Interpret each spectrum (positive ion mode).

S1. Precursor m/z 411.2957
{103.075, 999}[C5H11O2+] {117.091, 545}[C6H13O2+] {161.118, 302}[C8H17O3+] {101.060, 157}[C5H9O2+] {383.158, 153}
{115.075, 149}[C6H11O2+] {393.142, 104} {219.159, 101}[C11H23O4+] {175.134, 90}[C9H19O3+] {230.079, 49}
{237.169, 42}[C11H25O5+]
Result: Ion C20H43O8+, likely [M+H]+ of C20H42O8; structure open. tR 6.4 min.
Structure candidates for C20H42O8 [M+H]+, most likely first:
  0.06 CC(O)COC(C)COC(C)COC(C)COC(C)COC(C)COCCO (in silico)
  0.05 CC(CO)OCC(C)OCC(C)OCC(C)OCC(C)OCC(C)OCCO (in silico)
  0.03 CCOCC(O)COC(C)COC(C)COC(C)COC(C)COC(C)CO
  0.86 not listed

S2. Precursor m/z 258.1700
{113.060, 999}[C6H9O2+] {111.081, 548}[C7H11O+] {223.133, 430}[C13H19O3+ (loss of H2O + NH3)] {241.144, 286}[C13H21O4+ (loss of NH3)] {195.138, 122}[C12H19O2+ (loss of CH5NO2)]
{205.123, 108}[C13H17O2+ (loss of 2 H2O + NH3)] {177.128, 101}[C12H17O+ (loss of CH7NO3)] {121.101, 55}[C9H13+] {258.170, 51}[C13H24NO4+ precursor]
Result: Composition C13H24NO4+; not identified further. Class: Lactones. tR 6.4 min.

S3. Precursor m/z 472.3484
{103.076, 999}[C5H11O2+] {117.091, 490}[C6H13O2+] {161.118, 423}[C8H17O3+] {155.107, 345}[C9H15O2+] {89.060, 323}[C4H9O2+]
{101.060, 204}[C5H9O2+] {147.102, 195}[C7H15O3+] {219.159, 175}[C11H23O4+] {455.323, 131}[C22H47O9+ (loss of NH3)] {175.133, 125}[C9H19O3+]
{115.076, 122}[C6H11O2+] {447.347, 94} {205.144, 88}[C10H21O4+] {87.044, 66}[C4H7O2+] {133.086, 56}[C6H13O3+]
{281.197, 53}[C13H29O6+]
Result: Ion C22H50NO9+, likely [M+NH4]+ of C22H46O9; structure open. Class: Organooxygen compounds. tR 6.4 min.

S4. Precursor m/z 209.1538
{109.065, 999}[C7H9O+] {135.081, 334}[C9H11O+ (loss of C4H10O)] {191.143, 319}[C13H19O+ (loss of H2O)] {109.101, 151}[C8H13+] {209.154, 125}[C13H21O2+ precursor]
{173.133, 116}[C13H17+ (loss of 2 H2O)] {123.081, 109}[C8H11O+ (loss of C5H10O)] {131.086, 77}[C10H11+ (loss of C3H10O2)] {107.086, 63}[C8H11+] {153.091, 61}[C9H13O2+ (loss of C4H8)]
{95.086, 46}[C7H11+] {149.096, 44}[C10H13O+ (loss of C3H8O)]
Result: Ion C13H21O2+, likely [M+H]+ of C13H20O2; structure open. tR 6.4 min.

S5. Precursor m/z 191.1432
{191.143, 999}[C13H19O+ precursor] {109.065, 811}[C7H9O+ (loss of C6H10)] {135.081, 798}[C9H11O+ (loss of C4H8)] {109.101, 619}[C8H13+ (loss of C5H6O)] {173.133, 503}[C13H17+ (loss of H2O)]
{131.086, 438}[C10H11+ (loss of C3H8O)] {145.101, 271}[C11H13+ (loss of C2H6O)] {107.086, 183}[C8H11+ (loss of C5H8O)] {105.070, 164}[C8H9+ (loss of C5H10O)] {121.101, 162}[C9H13+ (loss of C4H6O)]
{133.101, 161}[C10H13+ (loss of C3H6O)] {167.977, 141} {149.096, 139}[C10H13O+ (loss of C3H6)] {173.097, 134} {123.081, 132}[C8H11O+ (loss of C5H8)]
{93.070, 103}[C7H9+ (loss of C6H10O)] {95.086, 100}[C7H11+ (loss of C6H8O)] {147.117, 100}[C11H15+ (loss of C2H4O)] {139.982, 97} {119.086, 96}[C9H11+ (loss of C4H8O)]
{117.070, 94}[C9H9+ (loss of C4H10O)] {163.112, 85}[C11H15O+ (loss of C2H4)] {116.967, 78} {95.049, 76}[C6H7O+ (loss of C7H12)] {91.054, 73}[C7H7+]
{121.065, 69}[C8H9O+ (loss of C5H10)] {149.133, 65}[C11H17+ (loss of C2H2O)] {97.065, 60}[C6H9O+ (loss of C7H10)]
Result: Composition C13H19O+; not identified further. tR 6.4 min.

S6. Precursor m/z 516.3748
{103.075, 999}[C5H11O2+] {89.060, 787}[C4H9O2+] {147.102, 390}[C7H15O3+] {161.118, 352}[C8H17O3+] {155.107, 330}[C9H15O2+]
{117.091, 301}[C6H13O2+] {101.060, 267}[C5H9O2+] {133.086, 233}[C6H13O3+] {205.144, 196}[C10H21O4+] {115.075, 123}[C6H11O2+]
{87.044, 109}[C4H7O2+] {219.160, 107}[C11H23O4+] {447.347, 104} {191.128, 102}[C9H19O4+] {499.350, 90}[C24H51O10+ (loss of NH3)]
{175.133, 86}[C9H19O3+] {75.044, 66}[C3H7O2+] {99.081, 51}[C6H11O+] {129.091, 50}[C7H13O2+] {263.186, 50}[C13H27O5+]
{173.117, 49}[C9H17O3+]
Result: Ion C24H54NO10+, likely [M+NH4]+ of C24H50O10; structure open. Class: Organooxygen compounds. tR 6.5 min.

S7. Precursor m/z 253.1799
{253.180, 999}[C15H25O3+ precursor] {235.170, 417}[C15H23O2+ (loss of H2O)] {179.107, 365}[C11H15O2+ (loss of C4H10O)] {197.117, 199}[C11H17O3+ (loss of C4H8)] {153.091, 171}[C9H13O2+]
{191.143, 163}[C13H19O+ (loss of C2H6O2)] {151.076, 125}[C9H11O2+] {119.086, 96}[C9H11+] {173.133, 92}[C13H17+ (loss of C2H8O3)] {107.086, 90}[C8H11+]
{217.159, 89}[C15H21O+ (loss of 2 H2O)] {97.065, 79}[C6H9O+] {133.101, 78}[C10H13+] {95.049, 75}[C6H7O+] {125.096, 74}[C8H13O+]
{81.070, 72}[C6H9+] {135.081, 69}[C9H11O+] {101.060, 62}[C5H9O2+] {109.065, 61}[C7H9O+] {151.112, 57}[C10H15O+]
{137.096, 57}[C9H13O+] {167.107, 56}[C10H15O2+ (loss of C5H10O)] {93.070, 55}[C7H9+] {109.101, 49}[C8H13+] {123.081, 45}[C8H11O+]
{131.086, 44}[C10H11+] {189.128, 42}[C13H17O+ (loss of C2H8O2)] {161.096, 41}
Result: Ion C15H25O3+, likely [M+H]+ of C15H24O3; structure open. tR 6.5 min.

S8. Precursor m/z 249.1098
{249.110, 999}[C12H18NaO4+ precursor] {109.029, 276}[C6H5O2+] {193.086, 122}[C11H13O3+ (loss of CH5NaO)] {231.138, 103} {175.076, 86}[C11H11O2+ (loss of CH7NaO2)]
{203.106, 65} {191.068, 61}[C9H12NaO3+ (loss of C3H6O)] {213.128, 61} {161.096, 53}[C11H13O+ (loss of CH5NaO3)] {147.081, 51}[C10H11O+]
{119.086, 49}[C9H11+] {189.091, 49}[C12H13O2+ (loss of H5NaO2)] {189.128, 47} {151.076, 44}[C9H11O2+ (loss of C3H7NaO2)] {203.143, 38}
{107.086, 36}[C8H11+] {145.101, 36}[C11H13+] {137.060, 32}[C8H9O2+] {121.102, 32}[C9H13+] {149.097, 30}[C10H13O+]
{105.070, 29}[C8H9+] {133.102, 29}[C10H13+] {165.091, 29}[C10H13O2+ (loss of C2H5NaO2)] {171.117, 29} {95.049, 25}[C6H7O+]
{185.133, 25} {93.070, 24}[C7H9+] {95.086, 23}[C7H11+]
Result: Ion C12H18NaO4+, likely [M+Na]+ of C12H18O4; structure open. tR 6.5 min.

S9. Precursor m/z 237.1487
{237.149, 999}[C14H21O3+ precursor] {159.117, 251}[C12H15+ (loss of C2H6O3)] {181.086, 149}[C10H13O3+ (loss of C4H8)] {219.138, 88}[C14H19O2+ (loss of H2O)] {163.076, 80}[C10H11O2+ (loss of C4H10O)]
{177.128, 78}[C12H17O+ (loss of C2H4O2)] {137.060, 54}[C8H9O2+] {121.065, 49}[C8H9O+] {135.081, 44}[C9H11O+] {109.065, 39}[C7H9O+]
{131.086, 32}[C10H11+] {139.075, 31}[C8H11O2+ (loss of C6H10O)] {99.044, 31}[C5H7O2+] {93.070, 29}[C7H9+] {173.133, 25}[C13H17+ (loss of CH2O2 + H2O)]
{119.086, 24}[C9H11+] {151.076, 23}[C9H11O2+ (loss of C5H10O)] {161.096, 23}[C11H13O+ (loss of C3H8O2)] {107.086, 21}[C8H11+] {133.101, 20}[C10H13+]
{201.128, 20}[C14H17O+ (loss of 2 H2O)] {144.094, 20} {191.143, 17}[C13H19O+ (loss of CH2O2)] {135.117, 17}[C10H15+] {153.091, 16}[C9H13O2+ (loss of C5H8O)]
{83.049, 16}[C5H7O+] {81.070, 16}[C6H9+] {85.029, 16}[C4H5O2+]
Result: Composition C14H21O3+; not identified further. tR 6.6 min.

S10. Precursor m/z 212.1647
{212.165, 999}[C12H22NO2+ precursor] {166.159, 753}[C11H20N+ (loss of CH2O2)] {149.133, 669}[C11H17+ (loss of CH5NO2)] {83.086, 333}[C6H11+] {93.070, 292}[C7H9+]
{81.070, 269}[C6H9+] {107.086, 221}[C8H11+] {167.143, 211}[C11H19O+ (loss of CH3NO)] {159.117, 160}[C12H15+ (loss of 2 H2O + NH3)] {121.102, 144}[C9H13+ (loss of C3H9NO2)]
{95.086, 133}[C7H11+] {97.065, 130}[C6H9O+] {111.081, 121}[C7H11O+] {184.170, 118}[C11H22NO+ (loss of CO)] {177.127, 103}[C12H17O+ (loss of H2O + NH3)]
{109.102, 98}[C8H13+] {194.154, 97}[C12H20NO+ (loss of H2O)] {135.117, 91}[C10H15+ (loss of C2H7NO2)] {100.076, 77}[C5H10NO+] {114.092, 74}[C6H12NO+ (loss of C6H10O)]
{79.055, 72}[C6H7+] {97.101, 57}[C7H13+] {85.065, 47}[C5H9O+] {86.060, 46}[C4H8NO+] {123.117, 41}[C9H15+ (loss of C3H7NO2)]
{194.127, 39}
Result: Composition C12H22NO2+; not identified further. tR 6.6 min.

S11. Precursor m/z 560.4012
{89.060, 999}[C4H9O2+] {103.076, 975}[C5H11O2+] {147.102, 498}[C7H15O3+] {155.107, 474}[C9H15O2+] {133.086, 463}[C6H13O3+]
{101.060, 270}[C5H9O2+] {161.117, 260}[C8H17O3+] {117.091, 213}[C6H13O2+] {205.144, 173}[C10H21O4+] {87.044, 139}[C4H7O2+]
{129.091, 137}[C7H13O2+] {115.075, 117}[C6H11O2+] {191.128, 115}[C9H19O4+] {447.346, 95} {219.159, 85}[C11H23O4+]
{173.118, 72}[C9H17O3+] {543.373, 65}[C26H55O11+ (loss of NH3)] {75.044, 53}[C3H7O2+] {99.081, 50}[C6H11O+] {99.044, 48}[C5H7O2+]
{145.086, 45}[C7H13O3+] {249.171, 45} {263.186, 42}[C13H27O5+]
Result: Ion C26H58NO11+, likely [M+NH4]+ of C26H54O11; structure open. Class: Organooxygen compounds. tR 6.6 min.

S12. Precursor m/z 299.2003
{243.138, 999}[C16H19O2+ (loss of C4H8)] {299.201, 906}[C20H27O2+ precursor] {107.086, 523}[C8H11+] {241.159, 471}[C17H21O+ (loss of C3H6O)] {225.128, 372}[C16H17O+ (loss of C4H10O)]
{173.097, 366}[C12H13O+] {199.112, 308}[C14H15O+] {281.190, 270}[C20H25O+ (loss of H2O)] {157.102, 260}[C12H13+] {159.081, 245}[C11H11O+]
{125.096, 245}[C8H13O+] {145.101, 240}[C11H13+] {175.112, 238}[C12H15O+] {119.086, 224}[C9H11+] {81.070, 218}[C6H9+]
{215.143, 208}[C15H19O+ (loss of C5H8O)] {171.117, 205}[C13H15+] {105.070, 200}[C8H9+] {201.127, 191}[C14H17O+ (loss of C6H10O)] {257.190, 180}[C18H25O+ (loss of C2H2O)]
{187.112, 167}[C13H15O+] {161.096, 157}[C11H13O+] {183.117, 154}[C14H15+] {197.133, 154}[C15H17+] {133.101, 150}[C10H13+]
{147.081, 142}[C10H11O+] {121.101, 137}[C9H13+] {131.086, 137}[C10H11+]
Result: Ion formula probably C20H27O2+. tR 6.6 min.

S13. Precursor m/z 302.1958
{207.138, 999}[C13H19O2+ (loss of C2H9NO3)] {123.081, 819}[C8H11O+] {149.096, 739}[C10H13O+] {107.086, 599}[C8H11+] {147.117, 504}[C11H15+]
{141.091, 442}[C8H13O2+] {189.128, 430}[C13H17O+] {165.128, 409}[C11H17O+] {95.086, 369}[C7H11+] {121.101, 299}[C9H13+]
{167.107, 273}[C10H15O2+] {225.149, 214}[C13H21O3+ (loss of C2H7NO2)] {109.065, 200}[C7H9O+] {93.070, 185}[C7H9+] {119.086, 134}[C9H11+]
{151.112, 126}[C10H15O+] {109.101, 121}[C8H13+] {161.133, 120}[C12H17+] {171.117, 118}[C13H15+] {131.086, 108}[C10H11+]
{123.117, 108}[C9H15+] {105.070, 107}[C8H9+] {97.065, 92}[C6H9O+] {145.101, 92}[C11H13+] {85.065, 77}[C5H9O+]
{81.070, 76}[C6H9+] {99.044, 69}[C5H7O2+] {133.101, 69}[C10H13+]
Result: Composition C15H28NO5+; not identified further. tR 6.6 min.

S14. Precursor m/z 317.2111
{317.213, 999}[C20H29O3+ precursor] {243.138, 765}[C16H19O2+ (loss of C4H10O)] {299.200, 649}[C20H27O2+ (loss of H2O)] {97.065, 463}[C6H9O+] {119.086, 383}[C9H11+]
{121.101, 373}[C9H13+] {107.086, 289}[C8H11+] {167.107, 261}[C10H15O2+] {149.096, 254}[C10H13O+] {93.070, 243}[C7H9+]
{131.086, 234}[C10H11+] {135.081, 229}[C9H11O+] {159.081, 228}[C11H11O+] {81.070, 205}[C6H9+] {157.102, 204}[C12H13+]
{225.128, 204} {145.101, 203}[C11H13+] {105.070, 202}[C8H9+] {197.133, 196}[C15H17+] {147.081, 169}[C10H11O+]
{173.132, 169}[C13H17+] {183.117, 163}[C14H15+] {161.096, 154}[C11H13O+] {133.101, 152}[C10H13+] {95.086, 147}[C7H11+]
{159.117, 142}[C12H15+] {79.055, 142}[C6H7+] {91.054, 141}[C7H7+]
Result: Ion C20H29O3+, likely [M+H]+ of C20H28O3; structure open. tR 6.7 min.
Structure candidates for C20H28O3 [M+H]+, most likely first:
  0.39 hydroxyretinoate, CC(C=CC1=C(C)C(O)CCC1(C)C)=CC=CC(C)=CC(=O)O
  0.10 CC(C=C=C1C(C)(C)CC(O)CC1(C)O)=CC=CC(C)=CC=O
  0.05 CC(C=CC1=C(C)C(=O)C(O)CC1(C)C)=CC=CC(C)=CCO
  0.46 not listed

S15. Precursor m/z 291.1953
{151.076, 999}[C9H11O2+] {207.138, 748}[C13H19O2+ (loss of C5H8O)] {291.195, 576}[C18H27O3+ precursor] {189.128, 403}[C13H17O+] {197.117, 248}[C11H17O3+ (loss of C7H10)]
{123.081, 161}[C8H11O+] {179.107, 104}[C11H15O2+] {273.184, 88}[C18H25O2+ (loss of H2O)] {111.081, 84}[C7H11O+] {233.117, 78}[C14H17O3+ (loss of C4H10)]
{95.086, 74}[C7H11+] {133.101, 65}[C10H13+] {121.102, 64}[C9H13+] {135.081, 63}[C9H11O+] {107.086, 61}[C8H11+]
{273.151, 60} {217.123, 57}[C14H17O2+ (loss of C4H10O)] {119.086, 55}[C9H11+] {171.117, 51}[C13H15+] {161.096, 51}[C11H13O+]
{149.097, 50}[C10H13O+] {93.070, 49}[C7H9+] {135.117, 47}[C10H15+] {131.086, 47}[C10H11+] {109.065, 46}[C7H9O+]
{173.133, 42}[C13H17+] {157.102, 42}[C12H13+]
Result: Composition C18H27O3+; not identified further. tR 6.7 min.

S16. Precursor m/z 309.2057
{309.205, 999}[C18H29O4+ precursor] {151.076, 487}[C9H11O2+] {207.138, 444}[C13H19O2+] {291.195, 350}[C18H27O3+ (loss of H2O)] {177.091, 343}[C11H13O2+]
{189.128, 283}[C13H17O+] {235.133, 275}[C14H19O3+ (loss of C4H10O)] {233.154, 148}[C15H21O2+ (loss of C3H8O2)] {215.143, 128}[C15H19O+ (loss of C3H10O3)] {191.143, 106}[C13H19O+]
{273.185, 102}[C18H25O2+ (loss of 2 H2O)] {251.164, 93}[C15H23O3+ (loss of C3H6O)] {173.133, 86}[C13H17+] {111.081, 84}[C7H11O+] {217.123, 81}
{83.049, 71}[C5H7O+] {123.081, 70}[C8H11O+] {149.096, 70}[C10H13O+] {193.122, 62}[C12H17O2+] {175.112, 56}[C12H15O+]
{165.091, 54}[C10H13O2+] {133.101, 46}[C10H13+] {253.144, 45}[C14H21O4+ (loss of C4H8)] {135.081, 44}[C9H11O+] {197.133, 44}[C15H17+]
{93.070, 43}[C7H9+] {159.081, 43}[C11H11O+] {107.086, 42}[C8H11+]
Result: Ion formula probably C18H29O4+. This ion alone may not settle the call. tR 6.7 min.

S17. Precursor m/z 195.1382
{137.096, 999}[C9H13O+ (loss of C3H6O)] {121.101, 834}[C9H13+ (loss of C3H6O2)] {195.138, 360}[C12H19O2+ precursor] {177.128, 351}[C12H17O+ (loss of H2O)] {149.133, 252}[C11H17+ (loss of CH2O2)]
{119.086, 206}[C9H11+ (loss of C3H8O2)] {135.117, 161}[C10H15+ (loss of C2H4O2)] {107.086, 159}[C8H11+ (loss of C4H8O2)] {93.070, 154}[C7H9+] {111.081, 137}[C7H11O+ (loss of C5H8O)]
{109.101, 111}[C8H13+ (loss of C4H6O2)] {159.117, 87}[C12H15+ (loss of 2 H2O)] {85.065, 86}[C5H9O+] {95.086, 42}[C7H11+]
Result: Composition C12H19O2+; not identified further. tR 6.8 min.

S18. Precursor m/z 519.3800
{519.382, 999}[C30H51N2O5+ precursor] {264.232, 157}[C17H30NO+] {501.370, 128}[C30H49N2O4+ (loss of H2O)] {246.222, 98}[C17H28N+] {442.333, 88}[C28H44NO3+ (loss of C2H7NO2)]
{123.080, 12}[C8H11O+] {107.086, 11}[C8H11+] {96.081, 10}[C6H10N+] {121.102, 8}[C9H13+] {391.210, 8}
{282.115, 8} {424.327, 7} {272.076, 7} {320.748, 7} {199.901, 7}
{140.005, 7}
Result: Composition C30H51N2O5+; not identified further. tR 6.8 min.

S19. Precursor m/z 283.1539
{139.076, 999}[C8H11O2+] {97.065, 406}[C6H9O+] {223.133, 376}[C13H19O3+ (loss of C2H4O2)] {181.086, 342}[C10H13O3+] {265.144, 270}[C15H21O4+ (loss of H2O)]
{203.143, 253}[C14H19O+ (loss of CH4O4)] {107.086, 247}[C8H11+] {283.153, 246}[C15H23O5+ precursor] {205.123, 242}[C13H17O2+ (loss of C2H6O3)] {151.076, 240}[C9H11O2+]
{113.060, 239}[C6H9O2+] {123.081, 191}[C8H11O+] {251.165, 183} {177.128, 182}[C12H17O+] {247.133, 173}[C15H19O3+ (loss of 2 H2O)]
{181.122, 155}[C11H17O2+] {159.117, 149}[C12H15+] {119.086, 148}[C9H11+] {225.112, 145}[C12H17O4+ (loss of C3H6O)] {219.138, 140}[C14H19O2+ (loss of CH2O2 + H2O)]
{111.081, 138}[C7H11O+] {137.096, 129}[C9H13O+] {135.117, 129}[C10H15+] {125.096, 123}[C8H13O+] {207.138, 122}[C13H19O2+ (loss of C2H4O3)]
{161.096, 118}[C11H13O+] {165.091, 114}[C10H13O2+] {207.102, 113}[C12H15O3+ (loss of C3H8O2)]
Result: Composition C15H23O5+; not identified further. tR 6.8 min.

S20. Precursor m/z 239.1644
{175.148, 999}[C13H19+ (loss of CH2O2 + H2O)] {107.086, 969}[C8H11+] {193.159, 725}[C13H21O+ (loss of CH2O2)] {135.117, 651}[C10H15+] {133.101, 586}[C10H13+]
{99.044, 580}[C5H7O2+] {105.070, 529}[C8H9+] {221.154, 357}[C14H21O2+ (loss of H2O)] {119.086, 340}[C9H11+] {239.164, 272}[C14H23O3+ precursor]
{95.086, 213}[C7H11+] {151.112, 210}[C10H15O+ (loss of C4H8O2)] {123.081, 205}[C8H11O+] {121.101, 203}[C9H13+] {81.070, 203}[C6H9+]
{109.101, 162}[C8H13+] {189.128, 148}[C13H17O+ (loss of CH6O2)] {137.096, 144}[C9H13O+] {93.070, 142}[C7H9+] {161.097, 131}[C11H13O+ (loss of C3H10O2)]
{179.107, 128}[C11H15O2+ (loss of C3H8O)] {161.133, 122}[C12H17+ (loss of C2H6O3)] {147.080, 121} {123.117, 113}[C9H15+] {193.123, 112}[C12H17O2+ (loss of C2H6O)]
{125.096, 112}[C8H13O+] {221.120, 108} {147.117, 102}[C11H15+ (loss of C3H8O3)]
Result: Ion C14H23O3+, likely [M+H]+ of C14H22O3; structure open. tR 6.9 min.

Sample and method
Source: Pseudo-nitzschia galaxiae
MS platform: Q-Exactive
Study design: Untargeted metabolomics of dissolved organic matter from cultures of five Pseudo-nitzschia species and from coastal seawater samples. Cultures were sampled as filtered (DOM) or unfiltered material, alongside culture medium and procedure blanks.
Extract: filtered (DOM)
Material: culture dissolved organic matter
Data set: Pseudonitzschia Metabolomes
Tags: Pseudonitzschia, DOM, Non-targted metabolomics
